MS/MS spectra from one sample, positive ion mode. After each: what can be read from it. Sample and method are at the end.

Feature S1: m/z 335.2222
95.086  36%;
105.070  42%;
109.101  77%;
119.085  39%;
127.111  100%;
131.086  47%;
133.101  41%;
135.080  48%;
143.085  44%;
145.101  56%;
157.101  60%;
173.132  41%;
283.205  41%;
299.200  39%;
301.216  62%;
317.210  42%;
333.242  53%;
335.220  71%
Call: Ion formula C20H31O4+; adduct and structure open. (p = 1.00). It comes off at 535 s.
Peak formulas, by exact mass: 335.220 precursor | 317.210 C20H29O3+ (loss of H2O) | 299.200 C20H27O2+ (loss of 2 H2O) | 135.080 C9H11O+ | 119.085 C9H11+ | 109.101 C8H13+ | 105.070 C8H9+ | 95.086 C7H11+

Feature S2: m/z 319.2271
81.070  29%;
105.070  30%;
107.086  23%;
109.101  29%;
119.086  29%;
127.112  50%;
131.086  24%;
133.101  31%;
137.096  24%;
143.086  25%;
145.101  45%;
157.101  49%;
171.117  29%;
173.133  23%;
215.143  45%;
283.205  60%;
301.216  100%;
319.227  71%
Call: Ion formula C20H31O3+; adduct and structure open. (p = 1.00). It comes off at 534 s.
Peak formulas, by exact mass: 319.227 precursor | 301.216 C20H29O2+ (loss of H2O) | 283.205 C20H27O+ (loss of 2 H2O) | 215.143 C15H19O+ | 137.096 C9H13O+ | 119.086 C9H11+ | 109.101 C8H13+ | 107.086 C8H11+ | 105.070 C8H9+ | 81.070 C6H9+

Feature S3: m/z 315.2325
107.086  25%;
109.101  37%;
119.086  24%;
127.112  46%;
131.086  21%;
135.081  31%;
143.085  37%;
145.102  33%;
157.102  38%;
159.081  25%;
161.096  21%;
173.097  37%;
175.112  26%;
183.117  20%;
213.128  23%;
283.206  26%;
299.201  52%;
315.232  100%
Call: Ion formula C21H31O2+; adduct and structure open. (p = 0.99). It comes off at 530 s.
Peak formulas, by exact mass: 315.232 precursor | 299.201 C20H27O2+ (loss of CH4) | 283.206 C20H27O+ (loss of CH4O) | 175.112 C12H15O+ | 173.097 C12H13O+ | 161.096 C11H13O+ | 159.081 C11H11O+ | 135.081 C9H11O+ | 119.086 C9H11+ | 109.101 C8H13+ | 107.086 C8H11+

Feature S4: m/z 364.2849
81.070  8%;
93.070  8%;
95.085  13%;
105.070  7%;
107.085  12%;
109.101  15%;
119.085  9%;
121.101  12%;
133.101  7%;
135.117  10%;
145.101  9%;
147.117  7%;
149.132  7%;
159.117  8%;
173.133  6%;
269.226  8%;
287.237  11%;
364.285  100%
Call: C22H38NO3+; most likely C22H34O3 as [M+NH4]+. No structure assigned. (p = 0.94). It comes off at 527 s.
Peak formulas, by exact mass: 364.285 precursor | 287.237 C20H31O+ (loss of C2H7NO2) | 269.226 C20H29+ (loss of C2H9NO3) | 149.132 C11H17+ | 135.117 C10H15+ | 119.085 C9H11+ | 109.101 C8H13+ | 107.085 C8H11+ | 105.070 C8H9+ | 95.085 C7H11+ | 93.070 C7H9+ | 81.070 C6H9+

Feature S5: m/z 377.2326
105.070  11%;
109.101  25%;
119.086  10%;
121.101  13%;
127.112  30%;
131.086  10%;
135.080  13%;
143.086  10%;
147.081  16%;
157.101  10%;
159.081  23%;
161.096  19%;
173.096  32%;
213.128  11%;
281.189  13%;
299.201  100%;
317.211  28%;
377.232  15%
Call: Ion formula C22H33O5+; adduct and structure open. (p = 1.00). It comes off at 530 s.
Peak formulas, by exact mass: 377.232 precursor | 317.211 C20H29O3+ (loss of C2H4O2) | 299.201 C20H27O2+ (loss of C2H6O3) | 281.189 C20H25O+ (loss of C2H8O4) | 173.096 C12H13O+ | 161.096 C11H13O+ | 159.081 C11H11O+ | 147.081 C10H11O+ | 135.080 C9H11O+ | 119.086 C9H11+ | 109.101 C8H13+ | 105.070 C8H9+

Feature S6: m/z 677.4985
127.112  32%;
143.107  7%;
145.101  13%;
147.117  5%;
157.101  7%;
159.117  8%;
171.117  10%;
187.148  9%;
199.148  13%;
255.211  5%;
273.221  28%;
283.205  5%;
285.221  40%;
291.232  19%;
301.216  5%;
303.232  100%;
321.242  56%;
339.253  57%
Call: Ion formula C40H69O8+; adduct and structure open. (p = 0.98). It comes off at 537 s.
Peak formulas, by exact mass: 339.253 C20H35O4+ | 321.242 C20H33O3+ | 303.232 C20H31O2+ | 301.216 C20H29O2+ | 291.232 C19H31O2+ | 285.221 C20H29O+ | 283.205 C20H27O+ | 273.221 C19H29O+ | 255.211 C19H27+ | 143.107 C8H15O2+

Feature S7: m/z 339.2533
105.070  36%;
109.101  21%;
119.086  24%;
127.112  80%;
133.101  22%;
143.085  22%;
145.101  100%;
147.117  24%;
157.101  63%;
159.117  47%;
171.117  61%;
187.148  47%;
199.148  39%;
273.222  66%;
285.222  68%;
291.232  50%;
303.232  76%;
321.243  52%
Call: Ion formula C20H35O4+; adduct and structure open. (p = 1.00). It comes off at 539 s.
Peak formulas, by exact mass: 321.243 C20H33O3+ (loss of H2O) | 303.232 C20H31O2+ (loss of 2 H2O) | 291.232 C19H31O2+ (loss of CH4O2) | 285.222 C20H29O+ (loss of 3 H2O) | 273.222 C19H29O+ (loss of CH6O3) | 119.086 C9H11+ | 109.101 C8H13+ | 105.070 C8H9+

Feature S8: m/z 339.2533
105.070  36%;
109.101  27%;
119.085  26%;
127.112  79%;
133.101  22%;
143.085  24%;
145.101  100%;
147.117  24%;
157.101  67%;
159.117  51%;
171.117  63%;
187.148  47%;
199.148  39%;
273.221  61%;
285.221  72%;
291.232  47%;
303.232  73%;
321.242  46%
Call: Ion formula C20H35O4+; adduct and structure open. (p = 1.00). It comes off at 536 s.
Peak formulas, by exact mass: 321.242 C20H33O3+ (loss of H2O) | 303.232 C20H31O2+ (loss of 2 H2O) | 291.232 C19H31O2+ (loss of CH4O2) | 285.221 C20H29O+ (loss of 3 H2O) | 273.221 C19H29O+ (loss of CH6O3) | 119.085 C9H11+ | 109.101 C8H13+ | 105.070 C8H9+

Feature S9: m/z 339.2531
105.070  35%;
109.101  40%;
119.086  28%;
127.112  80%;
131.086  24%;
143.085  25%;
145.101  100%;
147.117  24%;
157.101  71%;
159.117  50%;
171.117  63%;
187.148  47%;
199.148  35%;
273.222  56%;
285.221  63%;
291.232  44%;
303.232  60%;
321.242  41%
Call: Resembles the [M+H]+ spectrum of Lagochilin (CC1CCC2C(C)(CO)C(O)CCC2(C)C12CCC(CO)(CCO)O2, m/z 357.2636); the precursor differs by -H2O. Ion formula C20H35O4+. The scaffold is a hypothesis. It comes off at 531 s.
Peak formulas, by exact mass: 321.242 C20H33O3+ (loss of H2O) | 303.232 C20H31O2+ (loss of 2 H2O) | 291.232 C19H31O2+ (loss of CH4O2) | 285.221 C20H29O+ (loss of 3 H2O) | 273.222 C19H29O+ (loss of CH6O3) | 119.086 C9H11+ | 109.101 C8H13+ | 105.070 C8H9+

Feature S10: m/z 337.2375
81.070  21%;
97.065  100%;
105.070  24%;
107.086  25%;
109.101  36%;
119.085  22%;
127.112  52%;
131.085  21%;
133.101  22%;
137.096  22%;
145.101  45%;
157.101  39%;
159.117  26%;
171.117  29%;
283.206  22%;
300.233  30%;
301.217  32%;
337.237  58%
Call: Ion formula C20H33O4+; adduct and structure open. (p = 1.00). It comes off at 527 s.
Peak formulas, by exact mass: 337.237 precursor | 283.206 C20H27O+ (loss of 3 H2O) | 137.096 C9H13O+ | 119.085 C9H11+ | 109.101 C8H13+ | 107.086 C8H11+ | 105.070 C8H9+ | 97.065 C6H9O+ | 81.070 C6H9+

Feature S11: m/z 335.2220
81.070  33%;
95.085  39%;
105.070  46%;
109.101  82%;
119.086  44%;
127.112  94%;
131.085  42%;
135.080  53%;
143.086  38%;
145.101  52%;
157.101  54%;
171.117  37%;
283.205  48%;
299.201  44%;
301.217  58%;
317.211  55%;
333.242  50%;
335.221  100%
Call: Ion formula C20H31O4+; adduct and structure open. (p = 1.00). It comes off at 534 s.
Peak formulas, by exact mass: 335.221 precursor | 317.211 C20H29O3+ (loss of H2O) | 299.201 C20H27O2+ (loss of 2 H2O) | 135.080 C9H11O+ | 119.086 C9H11+ | 109.101 C8H13+ | 105.070 C8H9+ | 95.085 C7H11+ | 81.070 C6H9+

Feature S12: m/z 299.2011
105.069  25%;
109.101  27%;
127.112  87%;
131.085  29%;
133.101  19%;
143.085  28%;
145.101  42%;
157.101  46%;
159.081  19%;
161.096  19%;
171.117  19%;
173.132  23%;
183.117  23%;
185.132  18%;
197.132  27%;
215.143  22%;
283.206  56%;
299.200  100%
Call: Ion formula C20H27O2+; adduct and structure open. (p = 0.99). It comes off at 534 s.
Peak formulas, by exact mass: 299.200 precursor | 215.143 C15H19O+ (loss of C5H8O) | 161.096 C11H13O+ | 159.081 C11H11O+ | 109.101 C8H13+ | 105.069 C8H9+

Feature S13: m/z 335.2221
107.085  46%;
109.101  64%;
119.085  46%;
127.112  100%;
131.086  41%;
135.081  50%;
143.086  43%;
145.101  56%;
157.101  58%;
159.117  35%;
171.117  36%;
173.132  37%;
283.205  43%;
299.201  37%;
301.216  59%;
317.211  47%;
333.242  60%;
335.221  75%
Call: Ion formula C20H31O4+; adduct and structure open. (p = 1.00). It comes off at 537 s.
Peak formulas, by exact mass: 335.221 precursor | 317.211 C20H29O3+ (loss of H2O) | 135.081 C9H11O+ | 119.085 C9H11+ | 109.101 C8H13+ | 107.085 C8H11+

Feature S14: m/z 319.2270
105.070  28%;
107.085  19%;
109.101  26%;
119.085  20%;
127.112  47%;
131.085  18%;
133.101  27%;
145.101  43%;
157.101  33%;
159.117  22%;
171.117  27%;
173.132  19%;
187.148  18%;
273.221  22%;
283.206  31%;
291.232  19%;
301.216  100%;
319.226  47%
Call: Ion formula C20H31O3+; adduct and structure open. (p = 1.00). It comes off at 537 s.
Peak formulas, by exact mass: 319.226 precursor | 301.216 C20H29O2+ (loss of H2O) | 291.232 C19H31O2+ (loss of CO) | 283.206 C20H27O+ (loss of 2 H2O) | 273.221 C19H29O+ (loss of CH2O2) | 119.085 C9H11+ | 109.101 C8H13+ | 107.085 C8H11+ | 105.070 C8H9+

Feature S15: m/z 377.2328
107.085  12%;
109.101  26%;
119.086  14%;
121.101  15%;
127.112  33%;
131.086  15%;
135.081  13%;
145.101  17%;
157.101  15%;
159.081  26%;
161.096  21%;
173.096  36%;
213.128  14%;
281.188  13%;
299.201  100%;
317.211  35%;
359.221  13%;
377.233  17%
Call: Ion formula C22H33O5+; adduct and structure open. (p = 1.00). It comes off at 527 s.
Peak formulas, by exact mass: 377.233 precursor | 359.221 C22H31O4+ (loss of H2O) | 317.211 C20H29O3+ (loss of C2H4O2) | 299.201 C20H27O2+ (loss of C2H6O3) | 281.188 C20H25O+ (loss of C2H8O4) | 173.096 C12H13O+ | 161.096 C11H13O+ | 159.081 C11H11O+ | 135.081 C9H11O+ | 119.086 C9H11+ | 109.101 C8H13+ | 107.085 C8H11+

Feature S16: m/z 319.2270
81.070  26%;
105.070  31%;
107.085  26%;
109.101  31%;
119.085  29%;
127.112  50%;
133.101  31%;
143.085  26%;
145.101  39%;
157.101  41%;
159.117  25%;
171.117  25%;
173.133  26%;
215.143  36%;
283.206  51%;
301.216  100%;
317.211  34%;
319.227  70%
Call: Ion formula C20H31O3+; adduct and structure open. (p = 1.00). It comes off at 527 s.
Peak formulas, by exact mass: 319.227 precursor | 301.216 C20H29O2+ (loss of H2O) | 283.206 C20H27O+ (loss of 2 H2O) | 215.143 C15H19O+ | 119.085 C9H11+ | 109.101 C8H13+ | 107.085 C8H11+ | 105.070 C8H9+ | 81.070 C6H9+

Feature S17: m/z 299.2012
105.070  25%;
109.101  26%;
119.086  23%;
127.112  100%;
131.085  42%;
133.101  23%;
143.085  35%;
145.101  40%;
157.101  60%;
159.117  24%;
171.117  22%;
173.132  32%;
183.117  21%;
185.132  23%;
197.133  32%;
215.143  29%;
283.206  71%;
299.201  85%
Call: Ion formula C20H27O2+; adduct and structure open. (p = 0.99) May be an in-source fragment of S11. It comes off at 537 s.
Peak formulas, by exact mass: 299.201 precursor | 215.143 C15H19O+ (loss of C5H8O) | 119.086 C9H11+ | 109.101 C8H13+ | 105.070 C8H9+

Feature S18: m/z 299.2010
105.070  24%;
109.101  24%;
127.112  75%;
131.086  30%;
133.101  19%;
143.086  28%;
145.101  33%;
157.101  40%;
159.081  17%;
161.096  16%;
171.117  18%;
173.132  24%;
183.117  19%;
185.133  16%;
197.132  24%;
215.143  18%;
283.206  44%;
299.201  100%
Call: Ion formula C20H27O2+; adduct and structure open. (p = 0.99). It comes off at 533 s.
Peak formulas, by exact mass: 299.201 precursor | 215.143 C15H19O+ (loss of C5H8O) | 161.096 C11H13O+ | 159.081 C11H11O+ | 109.101 C8H13+ | 105.070 C8H9+

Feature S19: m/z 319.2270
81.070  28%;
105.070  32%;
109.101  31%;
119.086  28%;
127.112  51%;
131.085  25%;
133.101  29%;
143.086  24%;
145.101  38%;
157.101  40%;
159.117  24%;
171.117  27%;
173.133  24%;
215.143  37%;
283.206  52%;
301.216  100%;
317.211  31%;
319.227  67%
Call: Ion formula C20H31O3+; adduct and structure open. (p = 1.00). It comes off at 528 s.
Peak formulas, by exact mass: 319.227 precursor | 301.216 C20H29O2+ (loss of H2O) | 283.206 C20H27O+ (loss of 2 H2O) | 215.143 C15H19O+ | 119.086 C9H11+ | 109.101 C8H13+ | 105.070 C8H9+ | 81.070 C6H9+

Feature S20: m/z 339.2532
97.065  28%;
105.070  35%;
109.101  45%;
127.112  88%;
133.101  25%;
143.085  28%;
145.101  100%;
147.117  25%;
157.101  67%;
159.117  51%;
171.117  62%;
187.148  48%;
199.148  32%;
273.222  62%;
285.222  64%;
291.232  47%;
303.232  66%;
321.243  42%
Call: Ion formula C20H35O4+; adduct and structure open. (p = 1.00). It comes off at 530 s.
Peak formulas, by exact mass: 321.243 C20H33O3+ (loss of H2O) | 303.232 C20H31O2+ (loss of 2 H2O) | 291.232 C19H31O2+ (loss of CH4O2) | 285.222 C20H29O+ (loss of 3 H2O) | 273.222 C19H29O+ (loss of CH6O3) | 109.101 C8H13+ | 105.070 C8H9+ | 97.065 C6H9O+

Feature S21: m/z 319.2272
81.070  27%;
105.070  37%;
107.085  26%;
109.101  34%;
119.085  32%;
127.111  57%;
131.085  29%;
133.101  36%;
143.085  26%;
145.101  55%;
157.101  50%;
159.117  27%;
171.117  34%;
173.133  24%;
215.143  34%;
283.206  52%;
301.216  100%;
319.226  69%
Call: Ion formula C20H31O3+; adduct and structure open. (p = 1.00). It comes off at 535 s.
Peak formulas, by exact mass: 319.226 precursor | 301.216 C20H29O2+ (loss of H2O) | 283.206 C20H27O+ (loss of 2 H2O) | 215.143 C15H19O+ | 119.085 C9H11+ | 109.101 C8H13+ | 107.085 C8H11+ | 105.070 C8H9+ | 81.070 C6H9+

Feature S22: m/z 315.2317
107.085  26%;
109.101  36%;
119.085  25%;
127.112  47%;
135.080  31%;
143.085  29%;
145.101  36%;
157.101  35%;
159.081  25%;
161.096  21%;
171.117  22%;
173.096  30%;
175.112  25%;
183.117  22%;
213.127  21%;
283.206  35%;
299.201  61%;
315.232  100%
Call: Ion formula C21H31O2+; adduct and structure open. (p = 0.99). It comes off at 531 s.
Peak formulas, by exact mass: 315.232 precursor | 299.201 C20H27O2+ (loss of CH4) | 283.206 C20H27O+ (loss of CH4O) | 213.127 C15H17O+ | 175.112 C12H15O+ | 173.096 C12H13O+ | 161.096 C11H13O+ | 135.080 C9H11O+ | 119.085 C9H11+ | 109.101 C8H13+ | 107.085 C8H11+

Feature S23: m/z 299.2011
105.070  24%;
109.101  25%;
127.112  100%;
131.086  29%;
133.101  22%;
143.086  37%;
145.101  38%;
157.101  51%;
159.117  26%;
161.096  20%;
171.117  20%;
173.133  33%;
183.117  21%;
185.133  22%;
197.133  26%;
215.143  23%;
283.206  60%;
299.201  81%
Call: Ion formula C20H27O2+; adduct and structure open. (p = 0.99). It comes off at 538 s.
Peak formulas, by exact mass: 299.201 precursor | 215.143 C15H19O+ (loss of C5H8O) | 161.096 C11H13O+ | 109.101 C8H13+ | 105.070 C8H9+

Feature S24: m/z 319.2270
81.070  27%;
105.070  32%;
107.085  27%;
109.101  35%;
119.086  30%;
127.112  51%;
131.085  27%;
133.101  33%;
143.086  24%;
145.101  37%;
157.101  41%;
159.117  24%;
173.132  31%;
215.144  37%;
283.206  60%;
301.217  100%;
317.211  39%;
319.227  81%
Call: Ion formula C20H31O3+; adduct and structure open. (p = 1.00). It comes off at 526 s.
Peak formulas, by exact mass: 319.227 precursor | 301.217 C20H29O2+ (loss of H2O) | 283.206 C20H27O+ (loss of 2 H2O) | 119.086 C9H11+ | 109.101 C8H13+ | 107.085 C8H11+ | 105.070 C8H9+ | 81.070 C6H9+

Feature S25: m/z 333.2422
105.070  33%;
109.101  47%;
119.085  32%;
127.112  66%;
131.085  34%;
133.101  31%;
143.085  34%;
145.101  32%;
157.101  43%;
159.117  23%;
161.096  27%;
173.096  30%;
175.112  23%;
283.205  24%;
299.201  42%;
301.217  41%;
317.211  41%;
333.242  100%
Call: Ion formula C21H33O3+; adduct and structure open. (p = 0.99). It comes off at 526 s.
Peak formulas, by exact mass: 333.242 precursor | 317.211 C20H29O3+ (loss of CH4) | 301.217 C20H29O2+ (loss of CH4O) | 299.201 C20H27O2+ (loss of CH6O) | 283.205 C20H27O+ (loss of CH6O2) | 175.112 C12H15O+ | 173.096 C12H13O+ | 161.096 C11H13O+ | 119.085 C9H11+ | 109.101 C8H13+ | 105.070 C8H9+

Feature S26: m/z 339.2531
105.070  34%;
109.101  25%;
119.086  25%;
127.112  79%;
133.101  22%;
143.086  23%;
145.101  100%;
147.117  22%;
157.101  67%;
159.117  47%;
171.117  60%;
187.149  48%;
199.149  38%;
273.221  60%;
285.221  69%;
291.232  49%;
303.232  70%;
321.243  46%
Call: Ion formula C20H35O4+; adduct and structure open. (p = 1.00). It comes off at 538 s.
Peak formulas, by exact mass: 321.243 C20H33O3+ (loss of H2O) | 303.232 C20H31O2+ (loss of 2 H2O) | 291.232 C19H31O2+ (loss of CH4O2) | 285.221 C20H29O+ (loss of 3 H2O) | 273.221 C19H29O+ (loss of CH6O3) | 119.086 C9H11+ | 109.101 C8H13+ | 105.070 C8H9+

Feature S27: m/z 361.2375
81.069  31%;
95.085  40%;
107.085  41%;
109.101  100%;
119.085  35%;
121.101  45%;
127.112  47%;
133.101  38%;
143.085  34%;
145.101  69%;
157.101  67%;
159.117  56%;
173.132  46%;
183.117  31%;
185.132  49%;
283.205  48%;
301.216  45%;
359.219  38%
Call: Ion formula C22H33O4+; adduct and structure open. (p = 1.00). It comes off at 524 s.
Peak formulas, by exact mass: 301.216 C20H29O2+ (loss of C2H4O2) | 283.205 C20H27O+ (loss of C2H6O3) | 119.085 C9H11+ | 109.101 C8H13+ | 107.085 C8H11+ | 95.085 C7H11+ | 81.069 C6H9+

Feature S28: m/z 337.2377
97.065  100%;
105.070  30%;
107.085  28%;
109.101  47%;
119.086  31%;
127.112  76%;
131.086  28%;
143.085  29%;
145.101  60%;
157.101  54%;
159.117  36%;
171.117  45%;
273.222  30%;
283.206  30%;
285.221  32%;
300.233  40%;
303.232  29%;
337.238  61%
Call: Ion formula C20H33O4+; adduct and structure open. (p = 1.00). It comes off at 528 s.
Peak formulas, by exact mass: 337.238 precursor | 283.206 C20H27O+ (loss of 3 H2O) | 119.086 C9H11+ | 109.101 C8H13+ | 107.085 C8H11+ | 105.070 C8H9+ | 97.065 C6H9O+

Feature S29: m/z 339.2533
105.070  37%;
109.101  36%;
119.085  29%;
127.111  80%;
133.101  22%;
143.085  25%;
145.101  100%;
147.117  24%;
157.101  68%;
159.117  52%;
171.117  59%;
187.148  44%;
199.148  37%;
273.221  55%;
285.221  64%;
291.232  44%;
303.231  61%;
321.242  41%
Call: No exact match. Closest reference: Lagochilin, CC1CCC2C(C)(CO)C(O)CCC2(C)C12CCC(CO)(CCO)O2 ([M+H]+ 357.2636), shifted by -18.0106 (-H2O). That gives C20H35O4+. The scaffold is a hypothesis. It comes off at 532 s.
Peak formulas, by exact mass: 321.242 C20H33O3+ (loss of H2O) | 303.231 C20H31O2+ (loss of 2 H2O) | 291.232 C19H31O2+ (loss of CH4O2) | 285.221 C20H29O+ (loss of 3 H2O) | 273.221 C19H29O+ (loss of CH6O3) | 119.085 C9H11+ | 109.101 C8H13+ | 105.070 C8H9+

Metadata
Sample origin: Dictyota pinnatifida
Instrument: impact II
Preparation in this study: Organic extracts (MeOH; BuOH and EtOAc fractions of Dichothrix) analyzed by LC-MS/MS on a Bruker impact II.
Data set: Sea Urchin Feeding studies
